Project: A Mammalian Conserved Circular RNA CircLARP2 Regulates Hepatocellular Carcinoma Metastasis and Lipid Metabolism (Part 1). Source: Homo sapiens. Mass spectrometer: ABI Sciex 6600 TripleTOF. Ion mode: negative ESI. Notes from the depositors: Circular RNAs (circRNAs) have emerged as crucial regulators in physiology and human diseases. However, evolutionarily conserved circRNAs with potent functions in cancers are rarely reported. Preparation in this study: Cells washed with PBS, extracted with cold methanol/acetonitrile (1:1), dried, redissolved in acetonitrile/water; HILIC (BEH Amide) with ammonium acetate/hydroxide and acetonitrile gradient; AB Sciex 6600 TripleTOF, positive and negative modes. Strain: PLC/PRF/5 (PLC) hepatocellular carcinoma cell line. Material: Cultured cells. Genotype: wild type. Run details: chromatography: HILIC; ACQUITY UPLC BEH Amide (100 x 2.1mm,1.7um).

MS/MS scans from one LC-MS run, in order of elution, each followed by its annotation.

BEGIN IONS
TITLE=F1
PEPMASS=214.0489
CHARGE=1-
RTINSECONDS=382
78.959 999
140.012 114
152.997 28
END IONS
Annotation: The ion is C5H13NO6P-.
Peak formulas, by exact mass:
- 78.959 O3P-
- 140.012 C2H7NO4P- loss of C3H6O2

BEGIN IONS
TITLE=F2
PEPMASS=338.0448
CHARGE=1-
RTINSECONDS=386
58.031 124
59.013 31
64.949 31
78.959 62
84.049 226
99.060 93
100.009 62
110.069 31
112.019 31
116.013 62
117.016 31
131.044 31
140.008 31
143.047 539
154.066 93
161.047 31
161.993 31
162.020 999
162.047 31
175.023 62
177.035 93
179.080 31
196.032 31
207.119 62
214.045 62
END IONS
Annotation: Likely formula C10H17N3O6S2 ([M-H]-, ion C10H16N3O6S2-).
Peak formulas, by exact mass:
- 58.031 C2H4NO-
- 143.047 C5H7N2O3-
- 154.066 C3H12N3O2S-
- 177.035 C5H9N2O3S-
Structure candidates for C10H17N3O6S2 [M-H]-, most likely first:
- 0.22 CC(=O)NC(CSSCC(N)C(=O)NCC(=O)O)C(=O)O (in silico)
- 0.78 not listed

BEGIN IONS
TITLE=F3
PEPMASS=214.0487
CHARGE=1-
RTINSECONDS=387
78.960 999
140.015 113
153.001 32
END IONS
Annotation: The ion is C5H13NO6P-.
Peak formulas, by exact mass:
- 78.960 O3P-

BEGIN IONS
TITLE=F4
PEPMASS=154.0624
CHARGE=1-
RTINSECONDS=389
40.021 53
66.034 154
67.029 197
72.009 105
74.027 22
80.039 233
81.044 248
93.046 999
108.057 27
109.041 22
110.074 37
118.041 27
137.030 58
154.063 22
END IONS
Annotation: C6H9N3O2, seen as [M-H]-. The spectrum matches histidine, NC(Cc1cnc[nH]1)C(=O)O (MSI level 2).
Peak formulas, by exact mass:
- 66.034 C4H4N- loss of C2H4N2O2
- 67.029 C3H3N2- loss of C3H5NO2
- 72.009 C2H2NO2- loss of C4H6N2
- 93.046 C5H5N2- loss of CH3NO2
- 108.057 C5H6N3- loss of CH2O2
- 109.041 C5H5N2O- loss of CH3NO
- 110.074 C5H8N3- loss of CO2
- 118.041 C6H4N3- loss of 2 H2O
- 154.063 C6H8N3O2- precursor

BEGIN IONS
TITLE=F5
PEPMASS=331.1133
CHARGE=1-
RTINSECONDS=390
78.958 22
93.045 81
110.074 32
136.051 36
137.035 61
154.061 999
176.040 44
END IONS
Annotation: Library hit: histidine; C6H9N3O2; [2M+Na-2H]-; c1nc[nH]c1CC(N)C(=O)O. Stereochemistry is not determined.
Peak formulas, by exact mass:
- 93.045 C5H5N2-
- 136.051 C6H6N3O-
- 137.035 C6H5N2O2-

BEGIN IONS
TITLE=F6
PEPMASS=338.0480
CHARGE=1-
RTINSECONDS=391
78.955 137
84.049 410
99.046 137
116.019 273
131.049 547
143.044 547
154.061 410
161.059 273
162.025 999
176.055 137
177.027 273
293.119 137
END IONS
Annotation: Likely formula C10H17N3O6S2 ([M-H]-, ion C10H16N3O6S2-).
Peak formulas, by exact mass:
- 99.046 C5H7O2-
- 116.019 C4H6NOS-
- 154.061 C6H8N3O2-
Structure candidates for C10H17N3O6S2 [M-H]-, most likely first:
- 0.22 CC(=O)NC(CSSCC(N)C(=O)NCC(=O)O)C(=O)O (in silico)
- 0.78 not listed

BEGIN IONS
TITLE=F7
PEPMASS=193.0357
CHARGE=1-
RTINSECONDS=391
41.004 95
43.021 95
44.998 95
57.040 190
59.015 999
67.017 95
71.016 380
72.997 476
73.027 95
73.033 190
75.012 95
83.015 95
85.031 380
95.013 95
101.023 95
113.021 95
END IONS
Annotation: Ion formula probably C6H9O7-. This ion alone may not settle the call.
Peak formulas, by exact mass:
- 41.004 C2HO-
- 44.998 CHO2-
- 59.015 C2H3O2-
- 83.015 C4H3O2-
- 85.031 C4H5O2-
- 95.013 C5H3O2- loss of CH6O5
- 101.023 C4H5O3- loss of C2H4O4

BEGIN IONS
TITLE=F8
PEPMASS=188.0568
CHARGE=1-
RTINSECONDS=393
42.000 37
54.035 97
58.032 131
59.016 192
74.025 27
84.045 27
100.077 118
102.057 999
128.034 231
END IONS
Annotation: Level 2: N-acetyl-dl-glutamic acid | C7H11NO5 | [M-H]- | CC(=O)NC(CCC(=O)O)C(=O)O.
Peak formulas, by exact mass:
- 42.000 CNO- cyanate
- 54.035 C3H4N-
- 74.025 C2H4NO2- glycinate
- 84.045 C4H6NO-
- 100.077 C5H10NO- loss of C2O4
- 102.057 C4H8NO2- loss of C3H2O3
- 128.034 C5H6NO3- loss of C2H4O2

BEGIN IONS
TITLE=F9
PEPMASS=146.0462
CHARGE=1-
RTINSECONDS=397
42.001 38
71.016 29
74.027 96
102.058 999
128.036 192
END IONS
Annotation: Neutral formula C5H9NO4 ([M-H]-); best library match glutamic acid, SMILES C(CC(=O)O)C(N)C(=O)O.
Peak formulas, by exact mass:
- 128.036 C5H6NO3- loss of H2O

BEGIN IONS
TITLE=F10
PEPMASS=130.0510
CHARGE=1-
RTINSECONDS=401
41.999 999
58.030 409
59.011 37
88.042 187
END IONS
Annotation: The ion is C5H8NO3-. Class: Carboxylic acids and derivatives.
Peak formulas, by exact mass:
- 41.999 CNO- loss of C4H8O2
- 58.030 C2H4NO- loss of C3H4O2

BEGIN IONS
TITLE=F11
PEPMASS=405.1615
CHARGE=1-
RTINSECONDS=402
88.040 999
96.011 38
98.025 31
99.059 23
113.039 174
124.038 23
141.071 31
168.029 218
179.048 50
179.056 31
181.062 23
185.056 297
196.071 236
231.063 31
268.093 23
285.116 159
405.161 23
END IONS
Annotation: Likely formula C15H26N4O9 ([M-H]-, ion C15H25N4O9-).
Peak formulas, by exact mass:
- 88.040 C3H6NO2-
- 113.039 C9H5-
- 185.056 C7H9N2O4-
- 405.161 C15H25N4O9- precursor
Structure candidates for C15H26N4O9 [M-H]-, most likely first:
- 0.16 CC(=O)NC1C(NC(=O)CC(N)C(=O)NC(C)C(=O)O)OC(CO)C(O)C1O (in silico)
- 0.84 not listed

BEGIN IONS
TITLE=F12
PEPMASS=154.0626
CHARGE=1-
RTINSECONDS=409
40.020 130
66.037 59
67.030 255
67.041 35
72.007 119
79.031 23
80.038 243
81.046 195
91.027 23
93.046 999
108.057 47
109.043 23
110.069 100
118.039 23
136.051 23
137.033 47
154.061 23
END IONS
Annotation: C6H9N3O2, seen as [M-H]-. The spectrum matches histidine, NC(Cc1cnc[nH]1)C(=O)O (MSI level 2). Isomers are not excluded.
Peak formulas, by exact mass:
- 67.030 C3H3N2- loss of C3H5NO2
- 81.046 C4H5N2- loss of C2H3NO2
- 93.046 C5H5N2- loss of CH3NO2
- 108.057 C5H6N3- loss of CH2O2
- 136.051 C6H6N3O- loss of H2O
- 154.061 C6H8N3O2- precursor

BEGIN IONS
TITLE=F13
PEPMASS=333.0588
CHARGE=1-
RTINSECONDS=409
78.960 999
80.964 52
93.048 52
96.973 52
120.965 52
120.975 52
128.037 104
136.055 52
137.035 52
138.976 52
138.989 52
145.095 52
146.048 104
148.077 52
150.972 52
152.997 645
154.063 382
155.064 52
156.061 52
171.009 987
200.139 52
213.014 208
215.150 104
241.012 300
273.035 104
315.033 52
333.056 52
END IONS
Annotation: The ion is C9H18O11P-.
Peak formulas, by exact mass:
- 78.960 O3P-
- 138.989 C2H3O7-
- 152.997 C3H6O5P-
- 241.012 C6H10O8P- loss of C3H8O3
- 333.056 C9H18O11P- precursor

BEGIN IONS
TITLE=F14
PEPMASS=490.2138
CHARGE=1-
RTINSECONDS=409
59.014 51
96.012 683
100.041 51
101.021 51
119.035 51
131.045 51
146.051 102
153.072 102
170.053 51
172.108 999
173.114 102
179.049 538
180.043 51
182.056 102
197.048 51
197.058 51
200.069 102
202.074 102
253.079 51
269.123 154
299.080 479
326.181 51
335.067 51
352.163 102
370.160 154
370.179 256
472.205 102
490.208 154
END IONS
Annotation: Formula C24H26FN9O2 ([M-H]-), rings plus double bonds: 16. No structure assigned.
Peak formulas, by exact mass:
- 59.014 C2H3O2-
- 100.041 C4H6NO2-
- 119.035 C5H3N4-
- 269.123 C15H14FN4-
- 326.181 C18H21FN5-
- 335.067 C16H8FN6O2-
- 472.205 C24H23FN9O- loss of H2O
- 490.208 C24H25FN9O2- precursor

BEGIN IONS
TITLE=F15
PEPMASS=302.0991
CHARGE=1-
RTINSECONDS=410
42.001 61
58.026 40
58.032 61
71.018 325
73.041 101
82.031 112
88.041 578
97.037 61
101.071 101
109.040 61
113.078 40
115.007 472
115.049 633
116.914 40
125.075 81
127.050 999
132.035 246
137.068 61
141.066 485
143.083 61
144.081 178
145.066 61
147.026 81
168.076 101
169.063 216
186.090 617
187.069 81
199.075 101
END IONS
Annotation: Likely formula C11H17N3O7 ([M-H]-, ion C11H16N3O7-).
Peak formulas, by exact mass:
- 73.041 C2H5N2O-
- 82.031 C4H4NO-
- 88.041 C3H6NO2-
- 101.071 C4H9N2O-
- 109.040 C5H5N2O-
- 127.050 C5H7N2O2-
- 141.066 C6H9N2O2-
- 143.083 C6H11N2O2-
- 144.081 C10H10N-
- 145.066 C10H9O-
- 168.076 C7H10N3O2-
- 169.063 C7H9N2O3-
Structure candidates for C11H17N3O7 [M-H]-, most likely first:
- 0.21 CC(=O)NC(CCC(N)=O)C(=O)NC(CC(=O)O)C(=O)O (in silico)
- 0.79 not listed

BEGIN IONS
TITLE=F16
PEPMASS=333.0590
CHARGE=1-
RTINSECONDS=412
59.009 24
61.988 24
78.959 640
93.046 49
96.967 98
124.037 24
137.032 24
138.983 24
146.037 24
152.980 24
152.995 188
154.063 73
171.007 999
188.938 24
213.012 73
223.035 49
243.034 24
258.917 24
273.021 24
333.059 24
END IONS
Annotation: Likely formula C9H19O11P ([M-H]-, ion C9H18O11P-).
Peak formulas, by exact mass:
- 78.959 O3P-
- 152.995 C3H6O5P-
- 171.007 C3H8O6P-
- 333.059 C9H18O11P- precursor
Structure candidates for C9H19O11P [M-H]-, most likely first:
- 0.10 Glycerylphosphoinositol, O=P(O)(OCC(O)CO)OC1C(O)C(O)C(O)C(O)C1O
- 0.03 O=P(O)(OCC(O)CO)OC1OC(CO)C(O)C(O)C1O
- 0.87 not listed

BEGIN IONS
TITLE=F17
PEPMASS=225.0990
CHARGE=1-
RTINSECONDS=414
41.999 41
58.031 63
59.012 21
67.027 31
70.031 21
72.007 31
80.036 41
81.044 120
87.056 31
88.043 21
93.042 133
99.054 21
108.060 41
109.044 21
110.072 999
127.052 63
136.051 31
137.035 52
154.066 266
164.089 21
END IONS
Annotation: The ion is C9H13N4O3-. Class: Carboxylic acids and derivatives.
Peak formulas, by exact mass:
- 41.999 CNO-
- 58.031 C2H4NO-
- 80.036 CH6NO3-
- 110.072 C5H8N3-
- 127.052 C5H7N2O2- loss of C4H6N2O
- 137.035 C6H5N2O2- loss of C3H8N2O

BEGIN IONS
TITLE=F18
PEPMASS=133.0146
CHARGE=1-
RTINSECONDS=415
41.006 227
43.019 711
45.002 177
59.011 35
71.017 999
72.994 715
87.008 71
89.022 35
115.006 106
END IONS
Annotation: [M-H]- of Malic acid (C4H6O5); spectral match. O=C(O)CC(O)C(=O)O.
Peak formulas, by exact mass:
- 43.019 C2H3O- loss of C2H2O4
- 72.994 C2HO3- loss of C2H4O2

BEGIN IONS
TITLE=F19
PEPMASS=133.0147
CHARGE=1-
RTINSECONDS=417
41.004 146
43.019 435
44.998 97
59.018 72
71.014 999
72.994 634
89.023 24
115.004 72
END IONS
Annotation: Level 2: Malic acid | C4H6O5 | [M-H]- | O=C(O)CC(O)C(=O)O.
Peak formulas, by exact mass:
- 41.004 C2HO- loss of C2H4O4
- 43.019 C2H3O- loss of C2H2O4
- 44.998 CHO2- loss of C3H4O3
- 71.014 C3H3O2- loss of CH2O3
- 72.994 C2HO3- loss of C2H4O2
- 89.023 C3H5O3- loss of CO2
- 115.004 C4H3O4- loss of H2O

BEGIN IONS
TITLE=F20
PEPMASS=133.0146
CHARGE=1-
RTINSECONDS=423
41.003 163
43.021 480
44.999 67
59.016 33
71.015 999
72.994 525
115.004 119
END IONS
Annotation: Neutral formula C4H6O5 ([M-H]-); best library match Malic acid, SMILES OC(CC(=O)O)C(=O)O. No standard was run, so an isomer is possible.
Peak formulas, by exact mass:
- 41.003 C2HO- loss of C2H4O4
- 44.999 CHO2- loss of C3H4O3
- 71.015 C3H3O2- loss of CH2O3
- 72.994 C2HO3- loss of C2H4O2
- 115.004 C4H3O4- loss of H2O

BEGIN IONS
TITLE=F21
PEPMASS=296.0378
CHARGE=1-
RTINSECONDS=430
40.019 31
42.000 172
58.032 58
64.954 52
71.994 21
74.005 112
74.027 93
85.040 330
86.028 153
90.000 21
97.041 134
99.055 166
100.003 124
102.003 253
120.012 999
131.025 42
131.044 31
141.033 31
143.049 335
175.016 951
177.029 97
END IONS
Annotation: Formula C8H15N3O5S2, ion [M-H]-. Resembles Cystinylglycine (O=C(NCC(=O)O)C(N)CSSCC(N)C(=O)O) but not peak for peak; possibly an isomer.
Peak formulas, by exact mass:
- 85.040 C3H5N2O-
- 97.041 C4H5N2O-
- 100.003 C3H2NO3-
- 102.003 C3H4NOS-
- 120.012 C3H6NO2S-
- 177.029 C8H5N2O3-

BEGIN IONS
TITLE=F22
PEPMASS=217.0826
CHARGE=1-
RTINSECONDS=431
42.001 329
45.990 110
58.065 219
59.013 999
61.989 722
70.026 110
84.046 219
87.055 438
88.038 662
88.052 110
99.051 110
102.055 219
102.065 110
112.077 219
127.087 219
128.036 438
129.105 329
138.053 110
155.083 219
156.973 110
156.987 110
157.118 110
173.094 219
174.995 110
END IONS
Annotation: The ion is C8H13N2O5-.
Peak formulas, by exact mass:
- 58.065 C3H8N-
- 59.013 C2H3O2-
- 84.046 C4H6NO-
- 87.055 C3H7N2O-
- 102.055 C4H8NO2-
- 112.077 C6H10NO-
- 127.087 C6H11N2O- loss of C2H2O4
- 128.036 C5H6NO3- loss of C3H7NO2
- 129.105 C6H13N2O- loss of C2O4
- 155.083 C7H11N2O2- loss of CH2O3
- 173.094 C7H13N2O3- loss of CO2
